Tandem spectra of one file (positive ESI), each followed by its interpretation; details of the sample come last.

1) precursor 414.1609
strong (>30%): 216.086 [C9H14NO5+] 234.097 [C9H16NO6+]
medium (5-30%): 109.028 127.038 145.050 156.065 [C7H10NO3+] 168.065 [C8H10NO3+] 174.076 [C7H12NO4+] 235.100 396.151 [C15H26NO11+]
weak (<5%): 90.055 97.028 102.055 138.055 [C7H8NO2+] 198.077 205.071 217.089 252.105
Call: Level 3: related to the [M+H]+ ion of Glycan Lacto-N-biose, CC(=O)NC1C(O)OC(CO)C(O)C1OC1OC(CO)C(O)C(O)C1O, with +CH2O (+30.0106 Da). That gives C15H27NO12 ([M+H]+). The formula is firmer than the structure. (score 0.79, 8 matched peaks). Retention 0.2 min.

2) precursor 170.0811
strong (>30%): 134.060 [C8H8NO+]
medium (5-30%): 106.065 [C7H8N+] 124.075 [C7H10NO+] 135.063 152.070 [C8H10NO2+]
weak (<5%): 105.044 123.067
Call: [M+H]+ of pyridoxine (C8H11NO3); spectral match. Cc1ncc(CO)c(CO)c1O. Retention 0.3 min.

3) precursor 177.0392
strong (>30%): 95.013 [C5H3O2+] 111.007 [C5H3O3+] 129.018 [C5H5O4+]
medium (5-30%): 83.013 [C4H3O2+] 85.029 [C4H5O2+] 96.017 97.028 [C5H5O2+] 113.023 [C5H5O3+] 141.016
weak (<5%): 86.033
Call: [M+H]+, C6H8O6, O=C1OC(C(O)CO)C(O)=C1O, Ascorbic acid [level 2] Ambiguous: OCC(O)c1oc(O)c(O)c1O fits too. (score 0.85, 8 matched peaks). Retention 0.3 min.

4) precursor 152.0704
strong (>30%): 134.060 [C8H8NO+]
medium (5-30%): 77.040 80.050 [C5H6N+] 81.057 94.065 [C6H8N+] 95.050 [C6H7O+] 105.045 106.065 [C7H8N+] 107.072 123.067 124.076 [C7H10NO+] 135.063
weak (<5%): 79.055 96.081 108.044 122.059 [C7H8NO+] 137.046 152.069 [precursor]
Call: C8H10NO2+; most likely C8H9NO2 as [M+H]+. No structure assigned. Estimated probability 0.96. Retention 0.4 min.

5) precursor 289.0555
strong (>30%): 95.012 [C5H3O2+] 113.024 [C5H5O3+] 118.086 127.039 [C6H7O3+] 141.019 [C6H5O4+]
medium (5-30%): 85.029 97.028 [C5H5O2+] 99.045 [C5H7O2+] 109.029 [C6H5O2+] 115.038 [C5H7O3+] 129.020 137.022 155.029 179.035 [C9H7O4+] 183.029 [C8H7O5+] 197.008 [C8H5O6+] 243.049 [C10H11O7+] 289.056 [precursor]
Call: The ion is C11H13O9+. Estimated probability 0.96. Retention 0.4 min.

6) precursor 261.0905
strong (>30%): 97.040 [C4H5N2O+] 153.102 [C8H13N2O+] 215.084 243.080 [C10H15N2O3S+]
medium (5-30%): 95.085 [C7H11+] 105.070 [C8H9+] 135.081 [C9H11O+] 136.077 138.092 [C8H12NO+] 154.103 155.050 163.087 [C9H11N2O+] 165.102 [C9H13N2O+] 181.096 [C9H13N2O2+] 200.075 [C9H14NO2S+] 216.088 244.079
weak (<5%): 93.072
Call: C10H17N2O4S+; most likely C10H16N2O4S as [M+H]+. No structure assigned. Estimated probability 0.96. Retention 0.5 min.
Possible structures for C10H16N2O4S [M+H]+ (probability): Biotin sulfoxide, O=C(O)CCCCC1C2NC(=O)NC2C[S+]1[O-] 0.46; not listed 0.54

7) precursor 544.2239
strong (>30%): 184.097 [C9H14NO3+] 202.107 [C9H16NO4+] 220.118 [C9H18NO5+] 328.139 364.160 [C15H26NO9+]
medium (5-30%): 109.028 [C6H5O2+] 116.034 [C4H6NO3+] 127.039 [C6H7O3+] 145.049 [C6H9O4+] 203.112 217.070 [C9H13O6+] 221.120 234.097 [C9H16NO6+] 262.128 [C11H20NO6+] 310.129 329.144 346.149 [C15H24NO8+] 365.163
Call: C21H38NO15+; most likely C21H37NO15 as [M+H]+. No structure assigned. Estimated probability 0.97. Retention 0.7 min.

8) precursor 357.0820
strong (>30%): 207.028 [C10H7O5+] 303.049 [C15H11O7+]
medium (5-30%): 208.032 219.030 [C11H7O5+] 221.006 221.044 [C11H9O5+] 231.030 233.042 235.024 [C11H7O6+] 237.039 [C11H9O6+] 247.061 249.040 [C12H9O6+] 257.043 [C14H9O5+] 261.040 275.055 [C14H11O6+] 285.039 [C15H9O6+] 291.051 [C14H11O7+] 339.074
Call: C15H17O10+; most likely C15H16O10 as [M+H]+. No structure assigned. Estimated probability 0.98. Retention 0.8 min.

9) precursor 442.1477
strong (>30%): 295.094 [C14H11N6O2+ from *C(=O)c1ccc(NCc2cnc3[nH]c(N)nc(=O)c3n2)cc1]
medium (5-30%): 120.044 [C7H6NO+] 176.057 [C7H6N5O+ from *Cc1cnc2[nH]c(N)nc(=O)c2n1] 296.097 313.104 [C14H13N6O3+]
weak (<5%): 177.061
Call: Neutral formula C19H19N7O6 ([M+H]+); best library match folic acid, SMILES c1cc(C(=O)NC(CCC(=O)O)C(=O)O)ccc1NCc1cnc2[nH]c(N)nc(=O)c2n1. Retention 2.9 min.

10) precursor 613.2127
strong (>30%): 137.059 [C8H9O2+] 179.070 [C10H11O3+] 305.102 [C16H17O6+]
medium (5-30%): 127.038 [C6H7O3+] 138.062 287.091 [C16H15O5+] 306.106
weak (<5%): 85.029 [C4H5O2+] 129.055 [C6H9O3+] 180.073 191.071 219.066 329.102 [C18H17O6+] 347.113 [C18H19O7+] 371.113 [C20H19O7+] 397.127
Call: Putatively Neohesperidin dihydrochalcone (C28H36O15, [M+H]+): COc1ccc(CCC(=O)c2c(O)cc(OC3OC(CO)C(O)C(O)C3OC3OC(C)C(O)C(O)C3O)cc2O)cc1O No standard was run, so an isomer is possible. Retention 4.4 min.

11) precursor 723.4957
strong (>30%): 597.489 [C39H65O4+] 598.492
medium (5-30%): 95.085 [C7H11+] 121.100 135.116 148.996 183.042 [C5H12O5P+] 261.222 [C18H29O+] 263.238 335.259 337.273 [C21H37O3+] 595.473 [C39H63O4+] 599.497 721.466
weak (<5%): 81.072 93.070 123.117 [C9H15+] 149.132
Call: C41H72O8P+; most likely C41H71O8P as [M+H]+. No structure assigned. Estimated probability 0.98. Retention 10.6 min.
Possible structures for C41H71O8P [M+H]+ (probability): CCC=CCC=CCC=CCCCCCCCC(=O)OC(COC(=O)CCCCCCCC=CCC=CCCCCC)COP(=O)(O)OCC 0.47; not listed 0.53

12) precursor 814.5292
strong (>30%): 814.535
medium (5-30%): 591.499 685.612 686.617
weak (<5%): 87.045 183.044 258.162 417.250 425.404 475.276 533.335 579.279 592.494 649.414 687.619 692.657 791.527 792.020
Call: Unknown. Retention 10.6 min.

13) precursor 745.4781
strong (>30%): 148.997 [C2H7NaO4P+] 597.487 619.469 620.473 745.479 [precursor]
medium (5-30%): 167.008 [C2H9NaO5P+] 465.238 467.250 598.490 621.480
weak (<5%): 121.100 184.073 263.238 466.237 599.487 601.517 637.480 743.466
Call: C41H71NaO8P+; most likely C41H71O8P as [M+Na]+. No structure assigned. Estimated probability 0.95. Retention 10.6 min.
Possible structures for C41H71O8P [M+Na]+ (probability): CCC=CCC=CCC=CCCCCCCCC(=O)OC(COC(=O)CCCCCCCC=CCC=CCCCCC)COP(=O)(O)OCC 0.30; not listed 0.70

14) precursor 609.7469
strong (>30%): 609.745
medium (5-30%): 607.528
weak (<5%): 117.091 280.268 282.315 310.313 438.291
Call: No confident match or formula. Retention 11.0 min.

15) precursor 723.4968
strong (>30%): 597.489 [C39H65O4+] 598.493
medium (5-30%): 148.997 149.132 [C11H17+] 183.042 [C5H12O5P+] 261.221 [C18H29O+] 263.238 [C18H31O+] 335.259 [C21H35O3+] 337.273 [C21H37O3+] 595.467 599.491 721.476
weak (<5%): 95.085 [C7H11+] 121.101 123.116 135.118 147.118 600.512
Call: C41H72O8P+; most likely C41H71O8P as [M+H]+. No structure assigned. Estimated probability 0.98. Retention 11.2 min.
Possible structures for C41H71O8P [M+H]+ (probability): CCC=CCC=CCC=CCCCCCCCC(=O)OC(COC(=O)CCCCCCCC=CCC=CCCCCC)COP(=O)(O)OCC 0.47; not listed 0.53

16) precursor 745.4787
strong (>30%): 148.997 [C2H7NaO4P+] 619.471 620.472 745.480 [precursor]
medium (5-30%): 167.008 [C2H9NaO5P+] 465.239 [C25H38O6P+] 467.254 597.487 598.495 637.476
weak (<5%): 95.086 121.103 150.000 466.244 468.259 599.492 621.475 743.467
Call: C41H71NaO8P+; most likely C41H71O8P as [M+Na]+. No structure assigned. Estimated probability 0.95. Retention 11.2 min.
Possible structures for C41H71O8P [M+Na]+ (probability): CCC=CCC=CCC=CCCCCCCCC(=O)OC(COC(=O)CCCCCCCC=CCC=CCCCCC)COP(=O)(O)OCC 0.30; not listed 0.70

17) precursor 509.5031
strong (>30%): 254.248 [C16H32NO+] 282.279 [C18H36NO+]
medium (5-30%): 226.217 [C14H28NO+] 253.262 255.253 271.277 281.297 283.283 299.304 310.311 [C20H40NO+] 507.331
weak (<5%): 272.278 309.325 506.533
Call: C32H65N2O2+; most likely C32H64N2O2 as [M+H]+. No structure assigned. Estimated probability 0.95. Retention 11.2 min.
Possible structures for C32H64N2O2 [M+H]+ (probability): N-[2-(tetradecanoylamino)ethyl]hexadecanamide, CCCCCCCCCCCCCCCC(=O)NCCNC(=O)CCCCCCCCCCCCC 0.50; not listed 0.50

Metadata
Source given for the study: food metagenome
Mass spectrometer: maXis
Material: food and beverage
Extract: ethanol
Method: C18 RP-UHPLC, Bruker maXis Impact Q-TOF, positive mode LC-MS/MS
Title: Global Foodomics dataset 3500
